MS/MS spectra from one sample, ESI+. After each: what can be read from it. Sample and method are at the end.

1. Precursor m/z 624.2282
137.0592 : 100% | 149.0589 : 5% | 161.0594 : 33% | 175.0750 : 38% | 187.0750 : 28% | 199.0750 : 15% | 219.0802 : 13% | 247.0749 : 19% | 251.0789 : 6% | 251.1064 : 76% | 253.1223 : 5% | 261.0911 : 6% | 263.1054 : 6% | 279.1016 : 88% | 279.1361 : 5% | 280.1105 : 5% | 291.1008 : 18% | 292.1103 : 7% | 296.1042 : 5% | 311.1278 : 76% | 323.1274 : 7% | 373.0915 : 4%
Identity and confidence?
Ion C29H38NO14+, likely [M+NH4]+ of C29H34O14; structure open. Likely class: 2-arylbenzofuran flavonoids. tR 9.9 min.
Peaks: 137.0592 C8H9O2+; 149.0589 C9H9O2+; 161.0594 C10H9O2+; 175.0750 C11H11O2+; 187.0750 C12H11O2+; 199.0750 C13H11O2+; 219.0802 C16H11O+; 247.0749 C17H11O2+; 251.1064 C17H15O2+; 253.1223 C17H17O2+; 261.0911 C18H13O2+; 263.1054 C18H15O2+; 279.1016 C18H15O3+; 279.1361 C19H19O2+; 280.1105 C21H14N+; 291.1008 C19H15O3+; 292.1103 C22H14N+; 323.1274 C20H19O4+
Chance of each structure for C29H34O14 [M+NH4]+: 10% COc1cc(C2Oc3c(OC)cc(C=CCOC4OC(COC(=O)CC(=O)O)C(O)C(O)C4O)cc3C2CO)ccc1O (in silico); 90% none of these

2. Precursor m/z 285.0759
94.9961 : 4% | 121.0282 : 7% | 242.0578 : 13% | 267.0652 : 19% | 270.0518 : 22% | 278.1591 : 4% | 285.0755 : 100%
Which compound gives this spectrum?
Ion C16H13O5+, likely [M+H]+ of C16H12O5; structure open. tR 9.9 min.
Peaks: 121.0282 C7H5O2+; 267.0652 C16H11O4+ (loss of H2O); 270.0518 C15H10O5+•; 285.0755 precursor

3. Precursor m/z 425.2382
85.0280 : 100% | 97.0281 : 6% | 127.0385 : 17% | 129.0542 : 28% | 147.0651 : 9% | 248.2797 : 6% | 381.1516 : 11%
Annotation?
Ion C19H37O10+, likely [M+H]+ of C19H36O10; structure open. Likely class: Fatty Acyls. tR 9.8 min.
Peaks: 85.0280 C4H5O2+; 97.0281 C5H5O2+; 127.0385 C6H7O3+; 129.0542 C6H9O3+; 147.0651 C6H11O4+

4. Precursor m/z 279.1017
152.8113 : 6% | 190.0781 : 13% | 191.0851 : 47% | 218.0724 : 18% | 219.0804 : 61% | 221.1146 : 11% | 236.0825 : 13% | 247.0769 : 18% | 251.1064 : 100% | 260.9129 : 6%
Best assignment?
Composition C18H15O3+; not identified further. tR 9.9 min.
Peaks: 191.0851 C15H11+ (loss of C3H4O3); 218.0724 C16H10O+•; 219.0804 C16H11O+ (loss of C2H4O2); 236.0825 C16H12O2+•; 251.1064 C17H15O2+ (loss of CO)

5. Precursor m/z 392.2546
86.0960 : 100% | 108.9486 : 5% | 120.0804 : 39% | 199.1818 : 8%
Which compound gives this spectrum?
Composition C21H34N3O4+; not identified further. tR 9.8 min.
Peaks: 86.0960 C5H12N+; 120.0804 C8H10N+
Chance of each structure for C21H33N3O4 [M+H]+: 13% Leu-Leu-Phe, CC(C)CC(N)C(=O)NC(CC(C)C)C(=O)NC(Cc1ccccc1)C(=O)O; 5% Leu-Phe-Leu, CC(C)CC(N)C(=O)NC(Cc1ccccc1)C(=O)NC(CC(C)C)C(=O)O; 5% Ile-Phe-Leu, CCC(C)C(N)C(=O)NC(Cc1ccccc1)C(=O)NC(CC(C)C)C(=O)O; 3% Ile-Phe-Ile, CCC(C)C(N)C(=O)NC(Cc1ccccc1)C(=O)NC(C(=O)O)C(C)CC; 74% none of these

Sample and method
Sample origin: Sorghum bicolor
Mass spectrometer: Orbitrap Fusion
Preparation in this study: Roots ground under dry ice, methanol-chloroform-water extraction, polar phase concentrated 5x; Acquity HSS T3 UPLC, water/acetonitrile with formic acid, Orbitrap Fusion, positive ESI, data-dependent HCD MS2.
Strain: accession PI56
Method: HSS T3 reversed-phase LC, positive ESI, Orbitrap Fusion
Material: root
Title: Sorghum Root Metabolomics
Keywords: Sorghum, root, plant
Accession: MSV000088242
